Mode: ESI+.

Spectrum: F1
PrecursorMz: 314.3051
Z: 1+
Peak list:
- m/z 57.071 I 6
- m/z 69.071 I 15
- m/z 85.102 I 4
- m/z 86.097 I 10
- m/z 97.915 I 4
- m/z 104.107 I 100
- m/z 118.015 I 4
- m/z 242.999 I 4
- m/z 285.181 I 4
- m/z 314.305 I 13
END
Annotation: Likely formula C19H39NO2 ([M+H]+, ion C19H40NO2+). (p = 0.98). RT 7.2 min.
Candidates for C19H39NO2 [M+H]+, with the chance of each: N-[(2R)-1-hydroxy-3-methylbutan-2-yl]tetradecanamide, CCCCCCCCCCCCCC(=O)NC(CO)C(C)C, p=0.16; none of these, p=0.84

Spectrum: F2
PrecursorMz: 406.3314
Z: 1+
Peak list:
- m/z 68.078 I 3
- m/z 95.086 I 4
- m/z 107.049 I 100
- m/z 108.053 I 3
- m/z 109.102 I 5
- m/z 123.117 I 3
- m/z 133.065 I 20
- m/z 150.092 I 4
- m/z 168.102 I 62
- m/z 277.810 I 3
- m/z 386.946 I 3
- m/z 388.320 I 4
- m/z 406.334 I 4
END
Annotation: Likely formula C25H43NO3 ([M+H]+, ion C25H44NO3+). (p = 0.99). RT 7.3 min.
Candidates for C25H43NO3 [M+H]+, with the chance of each: CCCCCCCCCCCCCCCC(=O)NC(CO)Cc1ccc(O)cc1 (in silico), p=0.17; none of these, p=0.83

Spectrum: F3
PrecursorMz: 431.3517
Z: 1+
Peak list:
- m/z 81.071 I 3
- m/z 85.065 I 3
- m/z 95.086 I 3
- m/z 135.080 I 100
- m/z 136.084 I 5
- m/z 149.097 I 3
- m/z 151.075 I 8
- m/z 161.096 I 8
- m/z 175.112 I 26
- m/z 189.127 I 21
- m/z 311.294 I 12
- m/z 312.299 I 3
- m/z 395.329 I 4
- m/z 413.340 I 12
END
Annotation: The ion is C28H47O3+. (p = 0.99). RT 7.4 min.

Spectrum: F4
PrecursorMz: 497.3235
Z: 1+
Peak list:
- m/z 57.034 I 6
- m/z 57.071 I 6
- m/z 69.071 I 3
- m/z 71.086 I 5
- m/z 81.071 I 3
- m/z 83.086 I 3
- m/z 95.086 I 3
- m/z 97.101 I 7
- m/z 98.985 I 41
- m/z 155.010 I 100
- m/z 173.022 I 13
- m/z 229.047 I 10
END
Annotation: Lipid LPG O-18:1 (C24H49O8P, [M+H]+); chains and positions are not fixed. (p = 0.95). RT 7.4 min.

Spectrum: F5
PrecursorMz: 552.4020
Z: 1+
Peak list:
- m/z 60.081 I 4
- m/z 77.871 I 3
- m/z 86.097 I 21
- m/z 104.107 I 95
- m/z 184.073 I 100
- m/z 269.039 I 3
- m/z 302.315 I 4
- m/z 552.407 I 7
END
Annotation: lysophosphatidylcholine; LPC 20:0; C28H58NO7P; [M+H]+. RT 7.6 min.

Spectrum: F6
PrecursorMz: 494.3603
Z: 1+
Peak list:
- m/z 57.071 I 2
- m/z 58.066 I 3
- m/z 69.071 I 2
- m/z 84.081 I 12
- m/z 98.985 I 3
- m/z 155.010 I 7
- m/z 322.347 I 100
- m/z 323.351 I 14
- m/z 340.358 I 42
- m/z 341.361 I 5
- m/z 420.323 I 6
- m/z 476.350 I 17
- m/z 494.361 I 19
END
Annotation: C25H52NO6P, seen as [M+H]+: LPE O-20:1. The chain is known only by its carbons and double bonds. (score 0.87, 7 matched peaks). RT 7.7 min.

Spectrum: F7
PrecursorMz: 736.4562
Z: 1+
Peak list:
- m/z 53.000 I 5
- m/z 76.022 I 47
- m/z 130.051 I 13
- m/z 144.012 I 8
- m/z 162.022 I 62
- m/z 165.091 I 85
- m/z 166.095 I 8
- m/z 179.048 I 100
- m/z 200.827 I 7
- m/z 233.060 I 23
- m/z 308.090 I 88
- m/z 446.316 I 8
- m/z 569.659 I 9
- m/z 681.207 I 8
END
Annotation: Likely formula C39H65N3O8S ([M+H]+, ion C39H66N3O8S+). (p = 0.95). RT 8.0 min.

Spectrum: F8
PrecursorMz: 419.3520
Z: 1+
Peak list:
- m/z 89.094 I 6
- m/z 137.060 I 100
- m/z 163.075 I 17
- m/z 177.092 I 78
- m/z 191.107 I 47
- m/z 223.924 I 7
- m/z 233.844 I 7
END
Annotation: The ion is C27H47O3+. Class: Prenol lipids. (p = 1.00). RT 8.3 min.

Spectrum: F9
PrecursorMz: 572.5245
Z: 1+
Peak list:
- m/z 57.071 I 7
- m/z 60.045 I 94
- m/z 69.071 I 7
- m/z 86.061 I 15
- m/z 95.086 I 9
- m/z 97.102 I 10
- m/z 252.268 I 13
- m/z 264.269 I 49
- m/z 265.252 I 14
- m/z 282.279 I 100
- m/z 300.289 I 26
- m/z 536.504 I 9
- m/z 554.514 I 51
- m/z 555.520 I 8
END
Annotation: Likely formula C34H69NO5 ([M+H]+, ion C34H70NO5+). (p = 0.98). RT 8.8 min.

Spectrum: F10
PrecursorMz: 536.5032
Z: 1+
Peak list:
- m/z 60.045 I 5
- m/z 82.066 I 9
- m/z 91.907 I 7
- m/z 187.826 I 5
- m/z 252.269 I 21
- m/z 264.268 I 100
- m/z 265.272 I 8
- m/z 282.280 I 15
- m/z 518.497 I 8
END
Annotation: Fragments are those of a ceramide. Mass fits Cer 18:1;O2/16:1, C34H65NO3, as [M+H]+. RT 9.1 min.

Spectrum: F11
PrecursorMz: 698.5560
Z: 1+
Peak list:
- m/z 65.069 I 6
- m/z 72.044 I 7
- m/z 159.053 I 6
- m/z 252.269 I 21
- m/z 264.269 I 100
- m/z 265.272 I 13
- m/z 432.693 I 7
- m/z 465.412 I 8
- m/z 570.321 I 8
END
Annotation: Fragments are those of a hexosylceramide. Mass fits HexCer 18:1;O2/16:1, C40H75NO8, as [M+H]+. RT 9.4 min.

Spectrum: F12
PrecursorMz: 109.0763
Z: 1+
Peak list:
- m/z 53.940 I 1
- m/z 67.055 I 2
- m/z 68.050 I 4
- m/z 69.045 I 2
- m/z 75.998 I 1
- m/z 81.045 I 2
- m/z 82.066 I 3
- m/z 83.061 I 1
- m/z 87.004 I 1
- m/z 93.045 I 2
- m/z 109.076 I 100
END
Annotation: The ion is C6H9N2+. (p = 1.00). RT 9.5 min.

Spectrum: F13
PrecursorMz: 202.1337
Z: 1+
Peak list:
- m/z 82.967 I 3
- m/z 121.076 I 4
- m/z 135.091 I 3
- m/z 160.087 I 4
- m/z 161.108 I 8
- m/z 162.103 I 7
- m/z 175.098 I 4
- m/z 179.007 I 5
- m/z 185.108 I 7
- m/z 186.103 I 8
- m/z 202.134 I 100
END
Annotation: The ion is C12H16N3+. (p = 0.98). RT 11.8 min.

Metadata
Source: Rattus norvegicus
MS platform: Q Exactive
This injection: material: feces; extract: methanol-water methanol-water (1:1); method: C18 reverse phase, positive mode, Q Exactive; latitude and longitude as deposited: 42.06 N, 87.67 W; sleep: ad libitum; treatment: control diet; time: time point 3; strain: Sprague Dawley
Data set: ONR Primary - Stool and Plasma
Repository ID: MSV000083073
